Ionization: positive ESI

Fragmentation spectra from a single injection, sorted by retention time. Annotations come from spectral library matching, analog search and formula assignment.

{"Spectrum": "F1", "RtSeconds": 339, "Z": "1+", "Pepmass": 269.2473, "peak_mz": [55.0548,57.0704,67.0546,69.0702,71.0858,79.0544,81.0701,83.0856,85.0650,85.1012,93.0699,95.0856,97.0649,97.1013,107.0857,109.1013,111.0805,111.1169,113.0963,115.0755,121.1015,123.1170,127.1118,135.1171,137.1329,139.1120,149.1326,153.1275,155.1431,163.1481,177.1640,191.1799,217.1948,233.2265,235.2065,251.2368], "intensity": [33,80,43,100,39,14,62,80,16,50,31,97,24,63,42,100,15,23,25,13,60,79,21,51,38,24,41,16,13,39,23,22,15,43,14,19], "annotation": ["C4H7+","C4H9+","C5H7+","C5H9+","C5H11+","C6H7+","C6H9+","C6H11+","C5H9O+","C6H13+","C7H9+","C7H11+","C6H9O+","C7H13+","C8H11+","C8H13+","C7H11O+","C8H15+","C7H13O+","C6H11O2+","C9H13+","C9H15+","C8H15O+","C10H15+","C10H17+","C9H15O+","","C10H17O+","C10H19O+","","","C14H23+ loss of C3H10O2","C16H25+ loss of CH8O2","C17H29+ loss of 2 H2O","C16H27O+ loss of CH6O","C17H31O+ loss of H2O"]}
Annotation: Composition C17H33O2+; not identified further.

{"Spectrum": "F2", "RtSeconds": 342, "Z": "1+", "Pepmass": 356.2219, "peak_mz": [57.0704,67.0546,74.0967,79.0544,81.0701,86.0965,90.9766,91.0543,93.0699,95.0856,107.0856,109.1014,119.0858,128.1072,131.0494,133.1015,135.0443,135.1171,136.0478,136.1204,149.0233,161.0598,173.0599,175.0756,185.0599,185.0964,187.0757,189.0913,215.1067,220.9350,227.1065,234.1853,255.1380,256.1414,356.2222], "intensity": [12,7,19,3,4,5,4,7,5,4,5,3,2,3,9,13,100,26,8,3,3,7,5,3,3,2,3,3,5,2,2,6,16,4,10], "annotation": ["C4H9+","C5H7+","C4H12N+","","C6H9+","C5H12N+","","C7H7+","C7H9+","C7H11+","C8H11+","","","","C9H7O+","C10H13+","C8H7O2+","C10H15+","","","","C10H9O2+","C11H9O2+","","","","","","C14H15O2+","","","C15H24NO+","C17H19O2+","","C22H30NO3+ (precursor)"]}
Annotation: Composition C22H30NO3+; not identified further.

{"Spectrum": "F3", "RtSeconds": 345, "Z": "1+", "Pepmass": 353.2683, "peak_mz": [55.0547,57.0704,67.0545,69.0702,71.0858,79.0545,81.0701,83.0857,93.0699,95.0855,99.0805,105.0700,107.0857,109.0649,109.1014,119.0858,121.1014,123.1171,133.1015,135.1172,139.1121,145.1016,147.0808,147.1171,149.1329,161.1327,165.1276,209.1903,262.2534,289.2522,317.2474,318.2510,334.3111,335.2582,336.2618,336.2906], "intensity": [12,22,26,29,37,10,43,16,19,43,24,13,13,14,26,20,18,15,12,17,11,13,11,13,13,11,71,20,15,19,96,21,23,100,20,16], "annotation": ["C4H7+","C4H9+","C5H7+","C5H9+","C5H11+","C6H7+","C6H9+","C6H11+","C7H9+","C7H11+","C6H11O+","C8H9+","C8H11+","C7H9O+","C8H13+","C9H11+","C9H13+","C9H15+","C10H13+","C10H15+","C9H15O+","C11H13+","C10H11O+","C11H15+","C11H17+","C12H17+","C11H17O+","C14H25O+","","C20H33O+ loss of CH2O2 + H2O","C21H33O2+ loss of 2 H2O","","","C21H35O3+ loss of H2O","",""]}
Annotation: Likely formula C21H36O4 ([M+H]+, ion C21H37O4+).

{"Spectrum": "F4", "RtSeconds": 346, "Z": "1+", "Pepmass": 370.3320, "peak_mz": [55.0547,57.0704,67.0546,69.0702,73.0471,79.0544,81.0700,82.0734,83.0856,91.0574,93.0699,95.0856,97.1013,105.0699,107.0493,107.0856,109.1013,119.0858,121.1014,123.1171,131.0858,133.1013,135.1172,145.1013,147.1171,157.1012,159.1167,173.1327,175.1485,199.1488,217.1583,235.1692,285.0095,317.2838,335.2939,353.2474], "intensity": [6,7,11,8,8,5,100,4,8,16,9,27,8,6,15,9,14,5,13,7,5,6,12,5,9,11,7,4,8,7,6,17,6,4,7,4], "annotation": ["C4H7+","C4H9+","C5H7+","C5H9+","","C6H7+","C6H9+","","C6H11+","","C7H9+","C7H11+","C7H13+","C8H9+","C7H7O+","C8H11+","C8H13+","C9H11+","C9H13+","C9H15+","C10H11+","C10H13+","C10H15+","C11H13+","C11H15+","C12H13+","C12H15+","C13H17+","C13H19+","C15H19+","","","","C22H37O+ loss of 2 H2O + NH3","",""]}
Annotation: Likely formula C22H40O3 ([M+NH4]+, ion C22H44NO3+).

{"Spectrum": "F5", "RtSeconds": 349, "Z": "1+", "Pepmass": 415.3210, "peak_mz": [57.0704,69.0702,71.0858,81.0701,83.0856,85.0650,93.0699,95.0856,97.0649,105.0700,107.0856,109.1014,115.0756,119.0858,120.0892,121.1016,123.0804,123.1173,127.1121,135.1172,144.0811,145.1017,147.1170,151.0756,159.1169,161.1325,165.0912,173.1327,175.1485,177.0911,253.1954,271.2055,283.2421,301.2538,397.3106,415.3199], "intensity": [14,24,12,27,9,9,16,32,10,51,24,32,10,100,15,15,10,10,10,16,9,9,12,19,15,16,52,14,11,10,16,28,9,9,18,23], "annotation": ["C4H9+","C5H9+","C5H11+","C6H9+","C6H11+","C5H9O+","C7H9+","C7H11+","C6H9O+","C8H9+","C8H11+","C8H13+","C6H11O2+","C9H11+","","C9H13+","C8H11O+","C9H15+","C8H15O+","C10H15+","","C11H13+","C11H15+","C9H11O2+","C12H15+","C12H17+","C10H13O2+","C13H17+","C13H19+","C11H13O2+","C19H25+","C19H27O+","C21H31+","C21H33O+","C27H41O2+ loss of H2O","C27H43O3+ (precursor)"]}
Annotation: Composition C27H43O3+; not identified further.

{"Spectrum": "F6", "RtSeconds": 350, "Z": "1+", "Pepmass": 546.3542, "peak_mz": [57.0704,71.0859,80.9480,86.0965,89.0598,104.1071,105.1105,146.9821,341.3054,487.2798,488.2834,546.3542], "intensity": [3,3,2,17,3,100,5,14,5,13,4,5], "annotation": ["C4H9+","C5H11+","","C5H12N+","","C5H14NO+","","C2H5NaO4P+","C21H41O3+","C23H45NaO7P+ loss of C3H9N","","C26H54NNaO7P+ (precursor)"]}
Annotation: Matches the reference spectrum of LPC 18:0: C26H54NO7P, ion [M+Na]+. Branching and the place of the chain on the backbone are not determined.

{"Spectrum": "F7", "RtSeconds": 350, "Z": "1+", "Pepmass": 524.3718, "peak_mz": [60.0813,81.0701,86.0965,95.0855,104.1071,105.1105,120.0810,125.0003,165.0911,166.0865,184.0737,185.0770,341.3055,506.3612,524.3718], "intensity": [5,2,23,3,94,4,2,6,3,4,100,7,3,4,6], "annotation": ["C3H10N+","","C5H12N+","","C5H14NO+","","","C2H6O4P+","","","C5H15NO4P+","","","","C26H55NO7P+ (precursor)"]}
Annotation: Lipid: LPC 18:0 (C26H54NO7P, [M+H]+). The spectrum gives chain length, not branching or attachment site.

{"Spectrum": "F8", "RtSeconds": 351, "Z": "1+", "Pepmass": 433.3313, "peak_mz": [69.0702,81.0701,83.0857,95.0856,109.1014,113.0599,119.0858,120.0116,121.1013,122.0272,123.1169,125.0964,133.1015,135.0807,147.1171,151.0756,152.0791,159.1172,161.1328,165.0913,173.1322,179.0374,196.0646,253.1951,255.2108,256.2145,271.2057,272.2088,273.2214,274.2249,313.2737,326.2692,358.2411,415.3220,416.3245,433.3318], "intensity": [7,12,7,10,7,9,17,16,9,19,7,9,7,9,17,17,8,8,11,13,8,37,29,23,71,18,45,14,100,23,8,16,16,26,9,24], "annotation": ["C5H9+","C6H9+","C6H11+","C7H11+","C8H13+","C6H9O2+","C9H11+","","C9H13+","","C9H15+","C8H13O+","C10H13+","C9H11O+","C11H15+","C9H11O2+","","C12H15+","C12H17+","C10H13O2+","C13H17+","","","","C19H27+","","C19H27O+","","C19H29O+","","C19H37O3+","","","C27H43O3+ loss of H2O","","C27H45O4+ (precursor)"]}
Annotation: Likely formula C27H44O4 ([M+H]+, ion C27H45O4+).

{"Spectrum": "F9", "RtSeconds": 354, "Z": "1+", "Pepmass": 427.3571, "peak_mz": [57.0704,69.0702,81.0701,83.0857,85.0285,95.0856,109.1015,111.1169,115.0367,149.0964,151.0756,165.0912,166.0945,179.1069,191.1071,205.1227,206.1258,392.3137], "intensity": [3,3,6,2,6,4,3,2,5,3,13,100,10,3,5,15,3,2], "annotation": ["","","C6H9+","","C4H5O2+","C7H11+","","","","","C9H11O2+","C10H13O2+","","","C12H15O2+","C13H17O2+","",""]}
Annotation: Composition C29H47O2+; not identified further. Likely class: Prenol lipids.
Ranked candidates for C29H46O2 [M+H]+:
- CC(C)=CCCC(C)=CCCC(C)CCCC1(C)CCc2c(C)c(O)c(C)c(C)c2O1 (46%)
- CC(C)=CCCC(C)=CCCC(C)=CCCC(C)CCc1c(C)c(O)c(C)c(C)c1O (6%)
- not listed (48%)

{"Spectrum": "F10", "RtSeconds": 356, "Z": "1+", "Pepmass": 265.2526, "peak_mz": [55.0547,57.0704,67.0546,69.0702,71.0858,79.0544,81.0700,83.0857,85.0648,85.1013,93.0699,95.0856,96.0889,97.0649,97.1012,99.0805,107.0856,109.1013,111.0806,111.1170,113.0961,121.1014,122.1048,123.1171,125.0963,135.1171,137.1328,149.1327,151.1482,163.1483,165.1639,177.1641,191.1796,247.2421,248.2455,265.2527], "intensity": [27,22,28,59,14,9,56,48,5,8,20,57,6,11,47,6,21,40,6,19,4,37,6,18,5,39,9,27,7,14,9,10,6,64,12,100], "annotation": ["C4H7+","C4H9+","C5H7+","C5H9+","C5H11+","C6H7+","C6H9+","C6H11+","C5H9O+","C6H13+","C7H9+","C7H11+","","C6H9O+","C7H13+","C6H11O+","C8H11+","C8H13+","C7H11O+","C8H15+","C7H13O+","C9H13+","","C9H15+","C8H13O+","C10H15+","C10H17+","C11H17+","C11H19+","C12H19+","C12H21+","C13H21+ loss of C5H12O","C14H23+ loss of C4H10O","C18H31+ loss of H2O","","C18H33O+ (precursor)"]}
Annotation: Composition C18H33O+; not identified further. Likely class: Fatty Acyls.

{"Spectrum": "F11", "RtSeconds": 356, "Z": "1+", "Pepmass": 512.4167, "peak_mz": [57.0703,67.0546,69.0702,71.0859,81.0700,83.0857,87.0441,89.0598,90.0630,95.0856,98.9843,121.1013,133.0862,134.0896,177.1125,198.9747,327.2014,339.2894,340.2927,421.2089], "intensity": [3,3,3,2,3,2,3,100,5,3,3,2,56,3,9,5,18,8,8,3], "annotation": ["","","","","","","","C4H9O2+","","","","","C6H13O3+","","C8H17O4+","","C14H31O8+","","",""]}
Annotation: Likely formula C26H54O8 ([M+NH4]+, ion C26H58NO8+). Likely class: Organooxygen compounds.
Ranked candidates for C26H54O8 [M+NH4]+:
- Dodecylheptaglycol, CCCCCCCCCCCCOCCOCCOCCOCCOCCOCCOCCO (30%)
- CCCCCCCCCCC(C)OCCOCCOCCOCCOCCOCCOCCO (in silico) (5%)
- not listed (65%)

{"Spectrum": "F12", "RtSeconds": 357, "Z": "1+", "Pepmass": 455.3342, "peak_mz": [85.0285,115.0367,116.0401,165.0911,363.2872,455.3343], "intensity": [2,69,3,2,3,100], "annotation": ["","C3H8NaO3+","","","C21H40NaO3+ loss of C3H8O3","C24H48NaO6+ (precursor)"]}
Annotation: Likely formula C24H48O6 ([M+Na]+, ion C24H48NaO6+).
